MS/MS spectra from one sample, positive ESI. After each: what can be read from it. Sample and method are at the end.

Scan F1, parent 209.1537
**+++ (25-60%)** 71.0494 [C4H7O+] 93.0700 [C7H9+] 97.0648 [C6H9O+] 107.0856 [C8H11+] 121.0648 [C8H9O+ loss of C5H12O] 133.1011 [C10H13+ loss of C3H8O2] 135.1168 [C10H15+ loss of C3H6O2] 145.1010 [C11H13+ loss of C2H8O2] 149.0598 149.0961 [C10H13O+ loss of C3H8O] 151.1118 [C10H15O+ loss of C3H6O] 163.1118 [C11H15O+ loss of C2H6O] 209.1528 [C13H21O2+ precursor]
**++++ (>60%)** 69.0338 [C4H5O+] 95.0856 [C7H11+] 121.1012 [C9H13+ loss of C4H8O2] 123.0804 [C8H11O+ loss of C5H10O] 125.0597 [C7H9O2+ loss of C6H12]
-> Likely formula C13H20O2 ([M+H]+, ion C13H21O2+). Confidence 0.73. tR 4.0 min.
Structure candidates for C13H20O2 [M+H]+, most likely first: CC(=O)C=CC12OC1(C)CCCC2(C)C: 0.11; hydroxy-beta-ionone, CC(=O)C=CC1=C(C)CC(O)CC1(C)C: 0.04; none of these: 0.85

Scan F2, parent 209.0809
**++ (5-25%)** 91.0542 [C7H7+] 107.0855 [C8H11+] 123.0804 [C8H11O+ loss of C3H2O3] 153.0910 [C9H13O2+ loss of C2O2] 163.1116
**+++ (25-60%)** 69.0338 [C4H5O+] 93.0335 [C6H5O+] 93.0699 [C7H9+] 95.0855 [C7H11+] 97.0648 [C6H9O+] 106.0413 [C7H6O+•] 121.1011 [C9H13+ loss of C2O4] 177.0545 [C10H9O3+ loss of CH4O] 181.0858 [C10H13O3+ loss of CO] 209.0809 [C11H13O4+ precursor]
**++++ (>60%)** 121.0647 [C8H9O+ loss of C3H4O3] 125.0597 [C7H9O2+ loss of C4H4O2] 149.0597 [C9H9O2+ loss of C2H4O2]
-> The ion is C11H13O4+. Confidence 1.00. tR 4.0 min.

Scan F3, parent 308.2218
**+ (<5%)** 67.0547 [C5H7+] 71.0859 [C5H11+] 83.0490 [C5H7O+] 95.0857 [C7H11+] 99.0805 [C6H11O+] 107.0852 [C8H11+] 113.0590 [C6H9O2+] 114.9386 119.0857 [C9H11+] 123.0809 [C8H11O+] 167.1696 177.0905 [C11H13O2+] 245.0700 290.1457
**++ (5-25%)** 210.1118 [C11H16NO3+ loss of C7H14] 290.1822
**+++ (25-60%)** 290.2113 [C18H28NO2+ loss of H2O]
**++++ (>60%)** 308.2219 [C18H30NO3+ precursor]
-> The ion is C18H30NO3+. Confidence 0.98. tR 4.0 min.
Structure candidates for C18H29NO3 [M+H]+, most likely first: O=C(O)CC1(CN2CC3(CCCCC3)CC2=O)CCCCC1: 0.17; none of these: 0.83

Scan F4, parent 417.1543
**++ (5-25%)** 83.0857 [C6H11+] 93.0698 [C7H9+] 103.0542 [C8H7+] 107.0491 [C7H7O+] 107.0856 [C8H11+] 111.0804 [C7H11O+] 119.0853 [C9H11+] 131.0490 [C9H7O+] 133.1010 [C10H13+] 151.1119 [C10H15O+] 163.0755 [C10H11O2+] 173.0600 [C11H9O2+] 233.0802 [C13H13O4+] 387.1420 417.1524 [C22H25O8+ precursor]
**++++ (>60%)** 167.0702 [C9H11O3+] 181.0494 [C9H9O4+] 191.0701 [C11H11O3+]
-> The ion is C22H25O8+. Confidence 0.97. tR 4.0 min.

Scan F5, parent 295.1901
**++ (5-25%)** 71.0493 [C4H7O+] 81.0699 [C6H9+] 95.0855 [C7H11+] 97.0648 [C6H9O+] 107.0855 [C8H11+] 119.0853 [C9H11+] 121.1013 [C9H13+] 123.0807 [C8H11O+] 125.0961 [C8H13O+] 155.1065 [C9H15O2+] 163.1118 [C11H15O+] 181.1223 [C11H17O2+] 191.1067 [C12H15O2+] 277.1798 [C17H25O3+ loss of H2O] 295.1889 [C17H27O4+ precursor]
**+++ (25-60%)** 125.0597 [C7H9O2+] 127.1115 [C8H15O+]
**++++ (>60%)** 209.1171 [C12H17O3+ loss of C5H10O]
-> Likely formula C17H26O4 ([M+H]+, ion C17H27O4+). Confidence 0.87. tR 4.1 min.

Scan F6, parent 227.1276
**+ (<5%)** 83.0492 [C5H7O+] 123.0804 [C8H11O+]
**++ (5-25%)** 55.0547 [C4H7+] 67.0546 [C5H7+] 69.0337 [C4H5O+] 79.0544 [C6H7+] 81.0701 [C6H9+] 83.0857 [C6H11+] 93.0698 [C7H9+] 107.0854 [C8H11+] 109.1011 [C8H13+] 135.0804 [C9H11O+ loss of C3H8O3] 153.0905 [C9H13O2+ loss of C3H6O2] 171.1012 [C9H15O3+ loss of C3H4O]
**+++ (25-60%)** 97.1011 [C7H13+] 189.1118 [C9H17O4+ loss of C3H2]
**++++ (>60%)** 125.0959 [C8H13O+] 227.1272 [C12H19O4+ precursor]
-> The ion is C12H19O4+. Confidence 1.00. tR 4.1 min.

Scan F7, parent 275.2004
**++ (5-25%)** 67.0546 [C5H7+] 81.0700 [C6H9+] 93.0698 [C7H9+] 95.0855 [C7H11+] 105.0697 [C8H9+] 107.0857 [C8H11+] 109.1011 [C8H13+] 121.1011 [C9H13+] 131.0853 [C10H11+] 133.1010 [C10H13+] 135.1165 [C10H15+] 159.1167 [C12H15+] 171.1168 [C13H15+] 257.1896 [C18H25O+ loss of H2O]
**+++ (25-60%)** 119.0855 [C9H11+] 147.1167 [C11H15+] 189.1270 [C13H17O+ loss of C5H10O]
**++++ (>60%)** 275.2003 [C18H27O2+ precursor]
-> The ion is C18H27O2+. Confidence 1.00. tR 4.1 min.

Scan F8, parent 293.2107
**+++ (25-60%)** 81.0700 [C6H9+] 93.0698 [C7H9+] 95.0855 [C7H11+] 107.0855 [C8H11+] 119.0855 [C9H11+] 125.0960 [C8H13O+] 137.0959 [C9H13O+] 149.0958 [C10H13O+] 151.1117 [C10H15O+] 153.0909 [C9H13O2+] 163.1115 [C11H15O+]
**++++ (>60%)** 71.0857 [C5H11+] 83.0492 [C5H7O+] 99.0803 [C6H11O+] 123.0803 [C8H11O+] 125.0595 [C7H9O2+] 275.2002 [C18H27O2+ loss of H2O] 293.2104 [C18H29O3+ precursor]
-> The ion is C18H29O3+. Confidence 1.00. tR 4.2 min.

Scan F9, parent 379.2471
**++ (5-25%)** 69.0337 [C4H5O+] 93.0698 [C7H9+] 105.0700 [C8H9+] 107.0855 [C8H11+] 111.0804 [C7H11O+] 123.0801 [C8H11O+] 135.0803 [C9H11O+] 137.0959 [C9H13O+] 167.1064 [C10H15O2+] 173.1329 [C13H17+]
**+++ (25-60%)** 95.0855 [C7H11+] 99.0439 [C5H7O2+] 109.0648 [C7H9O+] 127.1117 [C8H15O+] 149.0957 [C10H13O+] 209.1168 [C12H17O3+]
**++++ (>60%)** 125.0959 [C8H13O+] 379.2468 [C22H35O5+ precursor]
-> The ion is C22H35O5+. Confidence 0.99. tR 4.2 min.

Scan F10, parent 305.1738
**++ (5-25%)** 81.0699 [C6H9+] 95.0489 [C6H7O+] 95.0854 [C7H11+] 97.0649 [C6H9O+] 99.0440 [C5H7O2+] 121.0648 [C8H9O+] 123.0804 [C8H11O+] 133.1011 [C10H13+] 135.0802 [C9H11O+] 145.1010 [C11H13+] 149.0961 [C10H13O+] 161.0956 [C11H13O+] 177.0904 [C11H13O2+] 189.0909 [C12H13O2+] 287.1638 [C18H23O3+ loss of H2O]
**+++ (25-60%)** 109.0648 [C7H9O+] 137.0595 [C8H9O2+]
**++++ (>60%)** 305.1730 [C18H25O4+ precursor]
-> Best ion formula, uncertain: C18H25O4+. Confidence 0.81. tR 4.3 min.

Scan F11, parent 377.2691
**++ (5-25%)** 93.0701 [C7H9+] 109.0646 [C7H9O+] 109.1012 [C8H13+] 119.0856 [C9H11+] 123.0804 [C8H11O+] 133.1010 [C10H13+] 163.1119 [C11H15O+]
**+++ (25-60%)** 69.0337 [C4H5O+] 71.0494 [C4H7O+] 99.0439 [C5H7O2+] 107.0854 [C8H11+] 121.1007 [C9H13+] 127.1117 [C8H15O+] 147.1169 [C11H15+] 149.0957 [C10H13O+] 155.1067 [C9H15O2+] 209.1171 [C12H17O3+]
**++++ (>60%)** 125.0960 [C8H13O+]
-> Best ion formula, uncertain: C23H37O4+. This ion alone may not settle the call. Confidence 0.67. tR 4.3 min.

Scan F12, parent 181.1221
**+++ (25-60%)** 67.0545 [C5H7+] 79.0544 [C6H7+] 81.0700 [C6H9+] 83.0492 [C5H7O+ loss of C6H10O] 91.0540 [C7H7+ loss of C4H10O2] 95.0490 [C6H7O+ loss of C5H10O] 97.0647 [C6H9O+ loss of C5H8O] 107.0854 [C8H11+ loss of C3H6O2] 135.0802 [C9H11O+ loss of C2H6O] 145.1012 [C11H13+ loss of 2 H2O] 149.0599 163.0751 163.1115 [C11H15O+ loss of H2O]
**++++ (>60%)** 93.0699 [C7H9+ loss of C4H8O2] 121.0646 [C8H9O+ loss of C3H8O] 121.1011 [C9H13+ loss of C2H4O2] 135.1166 [C10H15+ loss of CH2O2] 181.1220 [C11H17O2+ precursor]
-> Likely formula C11H16O2 ([M+H]+, ion C11H17O2+). Confidence 0.88. tR 4.3 min.

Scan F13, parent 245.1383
**++ (5-25%)** 55.0547 [C4H7+] 57.0339 [C3H5O+] 67.0545 [C5H7+] 69.0337 [C4H5O+] 79.0543 [C6H7+] 81.0700 [C6H9+] 93.0698 [C7H9+] 107.0854 [C8H11+] 135.0802 [C9H11O+] 143.1065 153.0908 [C9H13O2+ loss of C3H8O3] 171.1013 [C9H15O3+ loss of C3H6O2] 227.1261
**+++ (25-60%)** 83.0856 [C6H11+] 245.1374 [C12H21O5+ precursor]
**++++ (>60%)** 97.1011 [C7H13+] 125.0959 [C8H13O+] 189.1118 [C9H17O4+ loss of C3H4O]
-> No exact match. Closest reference: Diethyl 2-methyl-3-oxosuccinate, CCOC(=O)C(=O)C(C)C(=O)OCC ([M+H]+ 203.0914), shifted by +42.0470 (+C3H6). Likely C12H20O5, observed as [M+H]+. The link is tentative. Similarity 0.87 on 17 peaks. tR 4.3 min.

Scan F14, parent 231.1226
**+ (<5%)** 79.0543 121.0645 [C8H9O+] 145.1014 171.1164 173.0961 213.1096
**++ (5-25%)** 55.0547 [C4H7+] 57.0339 [C3H5O+] 69.0701 [C5H9+] 93.0698 [C7H9+] 95.0854 [C7H11+] 129.0908 [C7H13O2+] 139.0752 [C8H11O2+ loss of C3H8O3] 157.0858 [C8H13O3+ loss of C3H6O2]
**+++ (25-60%)** 111.0803 [C7H11O+] 175.0963 [C8H15O4+ loss of C3H4O] 231.1207 [C11H19O5+ precursor]
**++++ (>60%)** 83.0856 [C6H11+]
-> The ion is C11H19O5+. Confidence 0.99. tR 4.3 min.
Structure candidates for C11H18O5 [M+H]+, most likely first: 8-(oxiran-2-ylmethoxy)-8-oxooctanoic acid, O=C(O)CCCCCCC(=O)OCC1CO1: 0.24; O=C1CCCCCCC(=O)OC(CO)CO1 (in silico): 0.03; none of these: 0.73

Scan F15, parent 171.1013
**++ (5-25%)** 81.0700 [C6H9+ loss of C3H6O3] 83.0492 [C5H7O+ loss of C4H8O2]
**+++ (25-60%)** 56.9652 57.0703 [C4H9+] 67.0545 [C5H7+] 79.0543 [C6H7+ loss of C3H8O3] 83.0856 [C6H11+ loss of C3H4O3] 93.0698 [C7H9+ loss of C2H6O3] 99.0440 [C5H7O2+ loss of C4H8O] 101.0232 [C4H5O3+ loss of C5H10] 125.0960 [C8H13O+ loss of CH2O2] 143.0854 156.0929
**++++ (>60%)** 55.0547 [C4H7+] 97.1011 [C7H13+ loss of C2H2O3] 107.0854 [C8H11+ loss of CH2O2 + H2O] 131.0014 149.0120
-> The ion is C9H15O3+. Confidence 0.95. Co-elutes with F13, which gives this ion as a fragment: possibly formed in the source. tR 4.4 min.

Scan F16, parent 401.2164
**++ (5-25%)** 67.0545 [C5H7+] 69.0701 [C5H9+] 107.0854 [C8H11+] 129.0909 [C7H13O2+] 139.0752 [C8H11O2+] 157.0857 [C8H13O3+] 171.1012 [C9H15O3+] 213.1119 [C11H17O4+] 227.1275 [C12H19O4+] 383.2059 [C20H31O7+ loss of H2O]
**+++ (25-60%)** 55.0547 [C4H7+] 97.1011 [C7H13+] 111.0803 [C7H11O+] 125.0960 [C8H13O+] 175.0963 [C8H15O4+] 189.1118 [C9H17O4+] 401.2168 [C20H33O8+ precursor]
**++++ (>60%)** 83.0856 [C6H11+]
-> Best ion formula, uncertain: C20H33O8+. Confidence 0.70. tR 4.4 min.

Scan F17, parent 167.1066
**+ (<5%)** 83.0855 [C6H11+ loss of C4H4O2] 105.0697 [C8H9+ loss of C2H6O2] 123.0803 [C8H11O+ loss of C2H4O] 125.0598 [C7H9O2+ loss of C3H6]
**++ (5-25%)** 69.0700 [C5H9+ loss of C5H6O2] 79.0543 [C6H7+ loss of C4H8O2] 81.0699 [C6H9+ loss of C4H6O2] 84.9597 91.0542 [C7H7+ loss of C3H8O2] 93.0698 [C7H9+ loss of C3H6O2] 95.0856 [C7H11+ loss of C3H4O2] 109.0647 [C7H9O+ loss of C3H6O] 125.0960 [C8H13O+ loss of C2H2O] 149.0959 [C10H13O+ loss of H2O] 149.1324
**+++ (25-60%)** 121.1011 [C9H13+ loss of CH2O2] 167.1065 [C10H15O2+ precursor]
**++++ (>60%)** 107.0854 [C8H11+ loss of C2H4O2]
-> The ion is C10H15O2+. Confidence 1.00. tR 4.4 min.

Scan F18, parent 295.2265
**+++ (25-60%)** 67.0545 [C5H7+] 69.0702 [C5H9+] 79.0544 [C6H7+] 81.0700 [C6H9+] 83.0856 [C6H11+] 93.0698 [C7H9+] 95.0855 [C7H11+] 107.0854 [C8H11+] 109.1012 [C8H13+] 111.0804 [C7H11O+] 121.1011 [C9H13+] 123.0803 [C8H11O+] 133.1010 [C10H13+] 137.0960 [C9H13O+] 151.1116 [C10H15O+] 165.1273 [C11H17O+]
**++++ (>60%)** 277.2160 [C18H29O2+ loss of H2O] 295.2265 [C18H31O3+ precursor]
-> The ion is C18H31O3+. Confidence 1.00. tR 4.4 min.

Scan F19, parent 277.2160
**++ (5-25%)** 67.0545 [C5H7+] 79.0543 [C6H7+] 95.0854 [C7H11+] 109.1011 [C8H13+] 119.0854 [C9H11+] 121.1010 [C9H13+] 133.1009 [C10H13+] 147.1166 [C11H15+] 149.1324 [C11H17+]
**+++ (25-60%)** 81.0699 [C6H9+] 91.0541 [C7H7+] 93.0698 [C7H9+] 105.0698 [C8H9+] 107.0854 [C8H11+] 117.0697 [C9H9+] 135.1166 [C10H15+] 233.1322
**++++ (>60%)** 277.2159 [C18H29O2+ precursor]
-> Level 4: C18H29O2+. Co-elutes with F18, which gives this ion as a fragment: possibly formed in the source. tR 4.4 min.

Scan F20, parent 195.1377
**++ (5-25%)** 69.0701 [C5H9+] 81.0336 [C5H5O+] 97.0647 [C6H9O+ loss of C6H10O] 117.0696 [C9H9+ loss of C3H10O2] 131.0853 [C10H11+ loss of C2H8O2]
**+++ (25-60%)** 67.0545 [C5H7+] 79.0543 [C6H7+] 91.0542 [C7H7+] 95.0854 [C7H11+] 107.0854 [C8H11+ loss of C4H8O2] 133.1010 [C10H13+ loss of C2H6O2] 149.1323 [C11H17+ loss of CH2O2] 159.1167 [C12H15+ loss of 2 H2O] 177.1271 [C12H17O+ loss of H2O] 195.1375 [C12H19O2+ precursor]
**++++ (>60%)** 81.0700 [C6H9+] 93.0698 [C7H9+] 135.1166 [C10H15+ loss of C2H4O2]
-> The ion is C12H19O2+. Confidence 1.00. tR 4.4 min.

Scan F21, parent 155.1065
**+ (<5%)** 93.0698 [C7H9+ loss of C2H6O2]
**++ (5-25%)** 55.0547 [C4H7+] 59.0496 [C3H7O+ loss of C6H8O] 71.0494 [C4H7O+ loss of C5H8O] 72.9373 81.0700 [C6H9+ loss of C3H6O2] 83.0855 [C6H11+ loss of C3H4O2] 90.9477 91.0543 [C7H7+ loss of C2H8O2] 95.0491 [C6H7O+ loss of C3H8O] 95.0855 [C7H11+ loss of C2H4O2] 97.0648 [C6H9O+ loss of C3H6O] 99.0440 [C5H7O2+ loss of C4H8] 131.9742 155.1060 [C9H15O2+ precursor]
**+++ (25-60%)** 109.1011 [C8H13+ loss of CH2O2] 113.9636
**++++ (>60%)** 67.0545 [C5H7+ loss of C4H8O2]
-> The ion is C9H15O2+. Possibly formed in the source. Confidence 1.00. tR 4.4 min.

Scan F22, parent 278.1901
**+ (<5%)** 58.0656 [C3H8N+ dimethyliminium] 129.0697 [C10H9+] 141.0696 [C11H9+] 178.0775 179.0852 [C14H11+ loss of C6H13N] 193.1007 [C15H13+ loss of C5H11N] 204.0933 207.1167 [C16H15+ from *C=C1c2ccccc2CCc2ccccc21]
**++ (5-25%)** 84.0808 [C5H10N+] 155.0854 [C12H11+] 191.0853 [C15H11+ loss of C5H13N] 205.1010 [C16H13+ from *C=C1c2ccccc2CCc2ccccc21] 218.1090 [C17H14+•]
**+++ (25-60%)** 91.0542 [C7H7+ benzyl/tropylium] 105.0698 [C8H9+] 117.0698 [C9H9+] 233.1323 [C18H17+ loss of C2H7N]
**++++ (>60%)** 278.1902 [C20H24N+ precursor]
-> [M+H]+ of Amitriptyline (C20H23N); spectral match. CN(C)CCC=C1c2ccccc2CCc2ccccc21. tR 4.4 min.

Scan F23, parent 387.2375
**++ (5-25%)** 67.0545 [C5H7+] 69.0338 [C4H5O+] 69.0701 [C5H9+] 79.0543 [C6H7+] 81.0699 [C6H9+] 135.0802 [C9H11O+] 143.1065 [C8H15O2+] 153.0908 [C9H13O2+] 171.1013 [C9H15O3+] 199.1325 [C11H19O3+] 227.1275 [C12H19O4+]
**+++ (25-60%)** 55.0547 [C4H7+] 83.0856 [C6H11+] 107.0854 [C8H11+] 189.1119 [C9H17O4+] 387.2373 [C20H35O7+ precursor]
**++++ (>60%)** 97.1011 [C7H13+] 125.0960 [C8H13O+]
-> The ion is C20H35O7+. Confidence 1.00. tR 4.4 min.

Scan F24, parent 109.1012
**+ (<5%)** 65.0389 67.9352 69.0701 [C5H9+ loss of C3H4] 81.0335 87.0041 91.0542 107.0854
**++ (5-25%)** 55.0547 [C4H7+ loss of C4H6] 79.0543 [C6H7+ loss of C2H6]
**+++ (25-60%)** 81.0700 [C6H9+ loss of C2H4]
**++++ (>60%)** 67.0545 [C5H7+ loss of C3H6] 109.1011 [C8H13+ precursor]
-> The ion is C8H13+. Confidence 1.00. tR 4.4 min.

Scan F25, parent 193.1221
**++ (5-25%)** 79.0544 [C6H7+] 81.0336 [C5H5O+] 81.0699 [C6H9+] 95.0491 [C6H7O+ loss of C6H10O] 119.0854 [C9H11+ loss of C3H6O2] 131.0854 [C10H11+ loss of C2H6O2] 135.0802 [C9H11O+ loss of C3H6O] 157.1011 [C12H13+ loss of 2 H2O]
**+++ (25-60%)** 91.0541 [C7H7+] 93.0698 [C7H9+] 105.0697 [C8H9+ loss of C4H8O2] 107.0854 [C8H11+ loss of C4H6O2] 147.1166 [C11H15+ loss of CH2O2] 175.1117 [C12H15O+ loss of H2O]
**++++ (>60%)** 105.0334 [C7H5O+ loss of C5H12O] 133.1010 [C10H13+ loss of C2H4O2] 149.0596 [C9H9O2+ loss of C3H8] 193.1222 [C12H17O2+ precursor]
-> The ion is C12H17O2+. Confidence 1.00. tR 4.5 min.

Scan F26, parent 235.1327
**++ (5-25%)** 67.0545 [C5H7+] 93.0698 [C7H9+] 109.0646 [C7H9O+] 121.0646 [C8H9O+] 133.0648 [C9H9O+] 147.1166 [C11H15+ loss of C3H4O3]
**+++ (25-60%)** 91.0541 [C7H7+] 117.0698 [C9H9+] 119.0854 [C9H11+] 129.0698 [C10H9+] 147.0803 [C10H11O+ loss of C4H8O2] 157.1011 [C12H13+ loss of C2H6O3]
**++++ (>60%)** 105.0698 [C8H9+] 131.0854 [C10H11+] 133.1011 [C10H13+] 142.0776 [C11H10+•] 175.1117 [C12H15O+ loss of C2H4O2] 235.1326 [C14H19O3+ precursor]
-> The ion is C14H19O3+. Confidence 1.00. tR 4.5 min.

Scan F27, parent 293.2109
**++ (5-25%)** 109.1012 [C8H13+] 133.1010 [C10H13+]
**+++ (25-60%)** 81.0700 [C6H9+] 93.0699 [C7H9+] 95.0492 [C6H7O+] 95.0855 [C7H11+] 99.0440 [C5H7O2+] 105.0699 [C8H9+] 107.0855 [C8H11+] 119.0854 [C9H11+] 123.0803 [C8H11O+] 137.0960 [C9H13O+] 147.1166 [C11H15+] 149.0960 [C10H13O+] 151.1116 [C10H15O+] 163.1115 [C11H15O+]
**++++ (>60%)** 275.2003 [C18H27O2+ loss of H2O] 293.2107 [C18H29O3+ precursor]
-> The ion is C18H29O3+. Confidence 1.00. tR 4.5 min.

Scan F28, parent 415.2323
**+ (<5%)** 143.1064 [C8H15O2+] 397.2217 [C21H33O7+ loss of H2O]
**++ (5-25%)** 55.0547 [C4H7+] 67.0545 [C5H7+] 69.0338 [C4H5O+] 79.0543 [C6H7+] 81.0700 [C6H9+] 93.0698 [C7H9+] 107.0854 [C8H11+] 135.0803 [C9H11O+] 153.0908 [C9H13O2+] 171.1013 [C9H15O3+] 227.1276 [C12H19O4+] 415.2325 [C21H35O8+ precursor]
**+++ (25-60%)** 83.0856 [C6H11+] 189.1119 [C9H17O4+]
**++++ (>60%)** 97.1011 [C7H13+] 125.0960 [C8H13O+]
-> The ion is C21H35O8+. Confidence 0.94. tR 4.6 min.

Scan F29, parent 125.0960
**+ (<5%)** 57.0339 84.9597 91.0542 [C7H7+ loss of CH6O] 95.0854 97.0647 105.0698
**++ (5-25%)** 55.0183 [C3H3O+ loss of C5H10] 67.0545 [C5H7+ loss of C3H6O] 69.0338 [C4H5O+ loss of C4H8] 69.0701 [C5H9+ loss of C3H4O] 79.0543 [C6H7+ loss of C2H6O] 83.0492 [C5H7O+ loss of C3H6] 83.0856 [C6H11+ loss of C2H2O] 107.0854 [C8H11+ loss of H2O]
**+++ (25-60%)** 81.0700 [C6H9+ loss of C2H4O] 97.1011 [C7H13+ loss of CO]
**++++ (>60%)** 55.0547 [C4H7+ loss of C4H6O] 125.0960 [C8H13O+ precursor]
-> The ion is C8H13O+. Confidence 1.00. tR 4.6 min.

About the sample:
Source given for the study: environmental samples
Acquired on: Q Exactive
Method: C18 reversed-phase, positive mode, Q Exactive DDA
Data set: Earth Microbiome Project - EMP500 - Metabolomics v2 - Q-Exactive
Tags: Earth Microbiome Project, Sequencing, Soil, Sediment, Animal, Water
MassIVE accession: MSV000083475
